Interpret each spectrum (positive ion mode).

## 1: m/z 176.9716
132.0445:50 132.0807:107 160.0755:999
No confident match or formula. Retention time: 270 s.

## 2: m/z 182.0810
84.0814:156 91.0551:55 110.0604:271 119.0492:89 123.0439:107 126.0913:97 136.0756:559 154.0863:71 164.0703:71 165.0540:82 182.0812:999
C9H12NO3+; most likely C9H11NO3 as [M+H]+. No structure assigned. Retention time: 240 s.
Candidates for C9H11NO3 [M+H]+, with the chance of each: Tyrosine, NC(Cc1ccc(O)cc1)C(=O)O: 0.11; (4-aminophenyl) 2-hydroxypropanoate, CC(O)C(=O)Oc1ccc(N)cc1: 0.05; something else: 0.84
Peaks: 182.0812 C9H12NO3+ (precursor); 164.0703 C9H10NO2+ (H2O lost); 154.0863 C8H12NO2+ (CO lost); 136.0756 C8H10NO+ (CH2O2 lost); 126.0913 C7H12NO+ (C2O2 lost); 123.0439 C7H7O2+ (C2H5NO lost); 119.0492 C8H7O+ (CH5NO2 lost); 110.0604 C6H8NO+ (C3H4O2 lost); 91.0551 C7H7+ (C2H5NO3 lost); 84.0814 C5H10N+ (C4H2O3 lost)

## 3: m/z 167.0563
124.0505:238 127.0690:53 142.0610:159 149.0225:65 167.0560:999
C6H7N4O2+; most likely C6H6N4O2 as [M+H]+. No structure assigned. Retention time: 214 s.
Candidates for C6H6N4O2 [M+H]+, with the chance of each: 3-Methylxanthine, Cn1c(=O)[nH]c(=O)c2[nH]cnc21: 0.44; 7-methylxanthine, Cn1cnc2nc(O)nc(O)c21: 0.04; something else: 0.52
Peaks: 167.0560 C6H7N4O2+ (precursor); 124.0505 C5H6N3O+ (HNCO lost)

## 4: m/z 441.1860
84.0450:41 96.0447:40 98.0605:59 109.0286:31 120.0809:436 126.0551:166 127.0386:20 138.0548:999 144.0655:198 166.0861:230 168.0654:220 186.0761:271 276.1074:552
C20H29N2O9+; most likely C20H28N2O9 as [M+H]+. No structure assigned. Retention time: 245 s.
Peaks: 186.0761 C8H12NO4+; 168.0654 C8H10NO3+; 166.0861 C9H12NO2+; 144.0655 C6H10NO3+; 138.0548 C7H8NO2+; 126.0551 C6H8NO2+; 120.0809 C8H10N+; 98.0605 C5H8NO+; 96.0447 C5H6NO+; 84.0450 C4H6NO+

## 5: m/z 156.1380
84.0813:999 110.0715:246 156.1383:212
C9H18NO+; most likely C9H17NO as [M+H]+. No structure assigned. Retention time: 244 s.
Candidates for C9H17NO [M+H]+, with the chance of each: 2,2-dimethyl-3-pyrrolidin-1-ylpropanal, CC(C)(C=O)CN1CCCC1: 0.12; 1-(piperidin-2-yl)butan-2-one, CCC(=O)CC1CCCCN1: 0.03; something else: 0.85
Peaks: 156.1383 C9H18NO+ (precursor); 84.0813 C5H10N+ (C4H8O lost)

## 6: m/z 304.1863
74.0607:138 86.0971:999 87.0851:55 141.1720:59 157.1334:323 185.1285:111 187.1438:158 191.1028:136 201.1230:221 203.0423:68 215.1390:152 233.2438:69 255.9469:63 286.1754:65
C13H26N3O5+; most likely C13H25N3O5 as [M+H]+. No structure assigned. Likely class: Polypeptides. Retention time: 260 s.
Peaks: 215.1390 C10H19N2O3+ (C3H7NO2 lost); 201.1230 C9H17N2O3+ (C4H9NO2 lost); 191.1028 C7H15N2O4+ (C6H11NO lost); 187.1438 C9H19N2O2+ (C4H7NO3 lost); 185.1285 C9H17N2O2+ (C4H9NO3 lost); 157.1334 C8H17N2O+ (C5H9NO4 lost); 86.0971 C5H12N+; 74.0607 C3H8NO+

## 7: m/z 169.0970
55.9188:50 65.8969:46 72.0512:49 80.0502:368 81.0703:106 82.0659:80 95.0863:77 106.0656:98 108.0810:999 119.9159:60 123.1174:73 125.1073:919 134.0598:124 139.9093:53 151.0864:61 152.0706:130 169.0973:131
Composition C8H13N2O2+; not identified further. Retention time: 221 s.
Peaks: 169.0973 C8H13N2O2+ (precursor); 152.0706 C8H10NO2+ (NH3 lost); 151.0864 C8H11N2O+ (H2O lost); 134.0598 C8H8NO+ (H2O + NH3 lost); 125.1073 C7H13N2+ (CO2 lost); 108.0810 C7H10N+ (CH3NO2 lost); 106.0656 C7H8N+ (CH5NO2 lost); 95.0863 C7H11+ (CH2N2O2 lost); 82.0659 C5H8N+ (C3H5NO2 lost); 81.0703 C6H9+ (C2H4N2O2 lost); 80.0502 C5H6N+ (C3H7NO2 lost)

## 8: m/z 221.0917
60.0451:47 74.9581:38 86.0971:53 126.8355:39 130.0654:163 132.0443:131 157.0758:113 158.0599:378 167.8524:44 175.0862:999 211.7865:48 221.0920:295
C11H13N2O3+; most likely C11H12N2O3 as [M+H]+. No structure assigned. Likely class: Indoles and derivatives. Retention time: 243 s.
Candidates for C11H12N2O3 [M+H]+, with the chance of each: Oxindolylalanine, NC(CC1C(=O)Nc2ccccc21)C(=O)O: 0.56; O=C(O)C1CC2c3ccccc3NOC2N1: 0.04; 2-(3-amino-2-oxo-3,4-dihydro-1H-quinolin-4-yl)acetic acid, NC1C(=O)Nc2ccccc2C1CC(=O)O: 0.04; O=C(O)C1CC2(O)c3ccccc3NC2N1: 0.03; something else: 0.33
Peaks: 221.0920 C11H13N2O3+ (precursor); 175.0862 C10H11N2O+ (CH2O2 lost); 158.0599 C10H8NO+ (CH5NO2 lost); 157.0758 C10H9N2+ (CH2O2 + H2O lost); 132.0443 C8H6NO+ (C3H7NO2 lost); 130.0654 C9H8N+ (C2H5NO3 lost); 60.0451 C2H6NO+ (C9H7NO2 lost)

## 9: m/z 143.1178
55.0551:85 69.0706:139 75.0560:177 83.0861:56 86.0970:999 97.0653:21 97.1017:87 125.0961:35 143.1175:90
Composition C7H15N2O+; not identified further. May be an in-source fragment. Retention time: 266 s.
Peaks: 143.1175 C7H15N2O+ (precursor); 86.0970 C5H12N+ (C2H3NO lost); 83.0861 C6H11+ (CH4N2O lost); 75.0560 C2H7N2O+ (C5H8 lost); 69.0706 C5H9+ (C2H6N2O lost); 55.0551 C4H7+ (C3H8N2O lost)

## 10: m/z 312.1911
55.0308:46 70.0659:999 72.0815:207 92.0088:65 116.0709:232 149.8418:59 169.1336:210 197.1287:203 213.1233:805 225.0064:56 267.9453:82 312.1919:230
Val-pro-pro, CC(C)C(N)C(=O)N1CCCC1C(=O)N1CCCC1C(=O)O or a close isomer (C15H25N3O4, [M+H]+). Likely class: Polypeptides. Retention time: 244 s.
Candidates for C15H25N3O4 [M+H]+, with the chance of each: Val-pro-pro, CC(C)C(N)C(=O)N1CCCC1C(=O)N1CCCC1C(=O)O: 0.98; something else: 0.02
Peaks: 312.1919 C15H26N3O4+ (precursor); 213.1233 C10H17N2O3+ (C5H9NO lost); 197.1287 C10H17N2O2+ (C5H9NO2 lost); 169.1336 C9H17N2O+ (C6H9NO3 lost); 116.0709 C5H10NO2+ (C10H16N2O2 lost); 72.0815 C4H10N+; 70.0659 C4H8N+

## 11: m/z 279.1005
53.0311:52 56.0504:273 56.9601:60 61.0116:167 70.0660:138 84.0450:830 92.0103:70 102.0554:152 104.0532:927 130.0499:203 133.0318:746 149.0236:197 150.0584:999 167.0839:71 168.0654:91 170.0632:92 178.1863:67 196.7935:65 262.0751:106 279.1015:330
Neutral formula C10H18N2O5S ([M+H]+); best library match gamma-Glutamylmethionine, SMILES CSCCC(NC(=O)CCC(N)C(=O)O)C(=O)O. No standard was run, so an isomer is possible. (Organic acids and derivatives / Carboxylic acids and derivatives). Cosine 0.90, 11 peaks. Retention time: 238 s.
Peaks: 279.1015 C10H19N2O5S+ (precursor); 262.0751 C10H16NO5S+ (NH3 lost); 170.0632 C8H12NOS+ (C2H7NO4 lost); 168.0654 C8H10NO3+ (C2H9NO2S lost); 150.0584 C5H12NO2S+ (C5H7NO3 lost); 133.0318 C5H9O2S+ (C5H10N2O3 lost); 130.0499 C5H8NO3+ (C5H11NO2S lost); 104.0532 C4H10NS+ (C6H9NO5 lost); 102.0554 C4H8NO2+ (C6H11NO3S lost); 84.0450 C4H6NO+ (C6H13NO4S lost); 61.0116 C2H5S+; 56.0504 C3H6N+

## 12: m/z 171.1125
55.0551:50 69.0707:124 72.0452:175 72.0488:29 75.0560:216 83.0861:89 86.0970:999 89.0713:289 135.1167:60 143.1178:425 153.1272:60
Composition C8H15N2O2+; not identified further. Retention time: 263 s.
Candidates, with the chance of each: Gly-Ile, CCC(C)C(NC(=O)CN)C(=O)O as [M+H-H2O]+: 0.30; CCC(C)C1NC(=O)CNC1=O as [M+H]+: 0.07; Gly-Leu, CC(C)CC(NC(=O)CN)C(=O)O as [M+H-H2O]+: 0.03; something else: 0.60
Peaks: 143.1178 C7H15N2O+ (CO lost); 89.0713 C3H9N2O+ (C5H6O lost); 86.0970 C5H12N+ (C3H3NO2 lost); 83.0861 C6H11+ (C2H4N2O2 lost); 75.0560 C2H7N2O+ (C6H8O lost); 72.0452 C3H6NO+ (C5H9NO lost); 69.0707 C5H9+ (C3H6N2O2 lost); 55.0551 C4H7+ (C4H8N2O2 lost)

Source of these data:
Acquired on: Q Exactive
Run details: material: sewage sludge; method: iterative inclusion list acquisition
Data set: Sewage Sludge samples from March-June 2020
